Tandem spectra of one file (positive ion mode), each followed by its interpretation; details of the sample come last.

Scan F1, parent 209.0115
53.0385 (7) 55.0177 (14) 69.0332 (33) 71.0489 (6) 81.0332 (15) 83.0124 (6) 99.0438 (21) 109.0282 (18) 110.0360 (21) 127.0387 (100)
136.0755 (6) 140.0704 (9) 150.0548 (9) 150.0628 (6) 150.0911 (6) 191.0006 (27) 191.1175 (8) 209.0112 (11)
Tentative composition C6H9O6S+. (p = 0.75). It comes off at 41 s.
Assigned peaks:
- 53.0385 C4H5+ loss of C2H4O6S
- 55.0177 C3H3O+ loss of C3H6O5S
- 69.0332 C4H5O+ loss of C2H4O5S
- 71.0489 C4H7O+ loss of C2H2O5S
- 81.0332 C5H5O+ loss of CH4O5S
- 83.0124 C4H3O2+ loss of C2H6O4S
- 99.0438 C5H7O2+ loss of CH2O4S
- 109.0282 C6H5O2+ loss of H4O4S
- 110.0360 C6H6O2+•
- 127.0387 C6H7O3+ loss of H2O3S
- 191.0006 C6H7O5S+ loss of H2O
- 209.0112 precursor

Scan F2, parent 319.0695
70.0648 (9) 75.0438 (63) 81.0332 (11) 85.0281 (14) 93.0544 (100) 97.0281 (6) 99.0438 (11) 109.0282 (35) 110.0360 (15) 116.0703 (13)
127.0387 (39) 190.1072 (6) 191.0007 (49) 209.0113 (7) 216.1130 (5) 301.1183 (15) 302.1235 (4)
C9H19O10S+; most likely C9H18O10S as [M+H]+. No structure assigned. Class: Glycerolipids. (p = 0.95). It comes off at 40 s.
Chance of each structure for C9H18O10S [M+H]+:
- O=S(=O)(O)CC1OC(OCC(O)CO)C(O)C(O)C1O, p=0.48
- O=S(=O)(O)CC1OC(OC(CO)CO)C(O)C(O)C1O, p=0.12
- not listed, p=0.40
Assigned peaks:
- 75.0438 C3H7O2+
- 81.0332 C5H5O+
- 85.0281 C4H5O2+
- 93.0544 C3H9O3+
- 97.0281 C5H5O2+
- 99.0438 C5H7O2+
- 109.0282 C6H5O2+
- 110.0360 C6H6O2+•
- 127.0387 C6H7O3+ loss of C3H12O7S
- 191.0007 C6H7O5S+ loss of C3H12O5
- 209.0113 C6H9O6S+ loss of C3H10O4

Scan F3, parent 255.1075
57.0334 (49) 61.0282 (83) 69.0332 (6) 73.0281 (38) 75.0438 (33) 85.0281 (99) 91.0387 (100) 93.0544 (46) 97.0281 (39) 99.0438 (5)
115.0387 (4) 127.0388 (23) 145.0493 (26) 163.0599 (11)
C9H19O8+; most likely C9H18O8 as [M+H]+. No structure assigned. Class: Glycerolipids. (p = 1.00). It comes off at 39 s.
Chance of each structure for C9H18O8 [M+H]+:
- OCC(O)COC1OC(CO)C(O)C(O)C1O, p=0.45
- 2-(alpha-galactosyl)glycerol, OCC(CO)OC1OC(CO)C(O)C(O)C1O, p=0.22
- OCC(CO)OC1(O)COC(CO)C(O)C1O, p=0.05
- not listed, p=0.28
Assigned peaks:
- 57.0334 C3H5O+ loss of C6H14O7
- 61.0282 C2H5O2+ loss of C7H14O6
- 69.0332 C4H5O+ loss of C5H14O7
- 73.0281 C3H5O2+ loss of C6H14O6
- 75.0438 C3H7O2+ loss of C6H12O6
- 85.0281 C4H5O2+ loss of C5H14O6
- 91.0387 C3H7O3+ loss of C6H12O5
- 93.0544 C3H9O3+ loss of C6H10O5
- 97.0281 C5H5O2+ loss of C4H14O6
- 99.0438 C5H7O2+ loss of C4H12O6
- 115.0387 C5H7O3+ loss of C4H12O5
- 127.0388 C6H7O3+ loss of C3H12O5
- 145.0493 C6H9O4+ loss of C3H10O4
- 163.0599 C6H11O5+ loss of C3H8O3

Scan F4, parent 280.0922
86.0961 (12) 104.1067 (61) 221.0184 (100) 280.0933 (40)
Best structure, with high confidence: Glycero-3-phosphocholine, C[N+](C)(C)CCOP(=O)([O-])OCC(O)CO (C8H20NO6P, [M+Na]+). Class: Glycerophospholipids. (p = 0.98). It comes off at 37 s.
Chance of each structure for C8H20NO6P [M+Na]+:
- Glycero-3-phosphocholine, C[N+](C)(C)CCOP(=O)([O-])OCC(O)CO, p=0.98
- not listed, p=0.02
Assigned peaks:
- 86.0961 C5H12N+ loss of C3H8NaO6P
- 104.1067 C5H14NO+ choline
- 221.0184 C5H11NaO6P+ (piece *CCOP(=O)([O-])OCC(O)CO)
- 280.0933 precursor

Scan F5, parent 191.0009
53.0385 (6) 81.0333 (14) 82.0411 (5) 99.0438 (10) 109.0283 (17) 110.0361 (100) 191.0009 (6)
The ion is C6H7O5S+. (p = 0.98). It comes off at 40 s.
Assigned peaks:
- 53.0385 C4H5+ loss of C2H2O5S
- 81.0333 C5H5O+ loss of CH2O4S
- 99.0438 C5H7O2+ loss of CO3S
- 109.0283 C6H5O2+ loss of H2O3S
- 110.0361 C6H6O2+•
- 191.0009 precursor

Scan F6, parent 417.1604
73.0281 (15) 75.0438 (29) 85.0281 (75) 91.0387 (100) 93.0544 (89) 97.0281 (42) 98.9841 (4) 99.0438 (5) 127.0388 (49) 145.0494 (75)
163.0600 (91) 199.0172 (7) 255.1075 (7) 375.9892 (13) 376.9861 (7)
C15H29O13+; most likely C15H28O13 as [M+H]+. No structure assigned. Class: Glycerolipids. (p = 0.98). It comes off at 38 s.
Assigned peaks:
- 73.0281 C3H5O2+
- 75.0438 C3H7O2+
- 85.0281 C4H5O2+
- 91.0387 C3H7O3+
- 93.0544 C3H9O3+
- 97.0281 C5H5O2+
- 99.0438 C5H7O2+
- 127.0388 C6H7O3+
- 145.0494 C6H9O4+
- 163.0600 C6H11O5+
- 255.1075 C9H19O8+ loss of C6H10O5

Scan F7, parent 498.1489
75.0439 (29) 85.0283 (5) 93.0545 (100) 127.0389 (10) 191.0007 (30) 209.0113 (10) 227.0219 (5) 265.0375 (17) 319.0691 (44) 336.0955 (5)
C15H32NO15S+; most likely C15H28O15S as [M+NH4]+. No structure assigned. Class: Glycerolipids. (p = 0.92). It comes off at 40 s.
Assigned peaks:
- 75.0439 C3H7O2+
- 85.0283 C4H5O2+
- 93.0545 C3H9O3+
- 127.0389 C6H7O3+
- 191.0007 C6H7O5S+
- 209.0113 C6H9O6S+
- 227.0219 C6H11O7S+
- 265.0375 C9H13O7S+
- 319.0691 C9H19O10S+ loss of C6H13NO5
- 336.0955 C9H22NO10S+ loss of C6H10O5

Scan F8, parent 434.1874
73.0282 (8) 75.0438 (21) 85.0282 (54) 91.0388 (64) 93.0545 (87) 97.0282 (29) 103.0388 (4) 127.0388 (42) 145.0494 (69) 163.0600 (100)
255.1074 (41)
C15H32NO13+; most likely C15H28O13 as [M+NH4]+. No structure assigned. Class: Glycerolipids. (p = 0.99). It comes off at 38 s.
Chance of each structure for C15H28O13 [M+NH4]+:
- OCC(O)COC1OC(COC2OC(CO)C(O)C(O)C2O)C(O)C(O)C1O, p=0.09
- OCC1OC(OCC(O)COC2OC(CO)C(O)C(O)C2O)C(O)C(O)C1O, p=0.05
- 2-(D-glucopyranosyloxy)-3-hydroxypropyl D-galactopyranoside, OCC(COC1OC(CO)C(O)C(O)C1O)OC1OC(CO)C(O)C(O)C1O, p=0.04
- not listed, p=0.82
Assigned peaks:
- 73.0282 C3H5O2+
- 75.0438 C3H7O2+
- 85.0282 C4H5O2+
- 91.0388 C3H7O3+
- 93.0545 C3H9O3+
- 97.0282 C5H5O2+
- 103.0388 C4H7O3+
- 127.0388 C6H7O3+
- 145.0494 C6H9O4+
- 163.0600 C6H11O5+
- 255.1074 C9H19O8+ loss of C6H13NO5

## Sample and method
Mass spectrometer: Orbitrap Fusion Lumos
Preparation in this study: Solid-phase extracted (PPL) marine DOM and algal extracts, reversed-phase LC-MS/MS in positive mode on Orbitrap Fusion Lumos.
Material: algal extract
Method: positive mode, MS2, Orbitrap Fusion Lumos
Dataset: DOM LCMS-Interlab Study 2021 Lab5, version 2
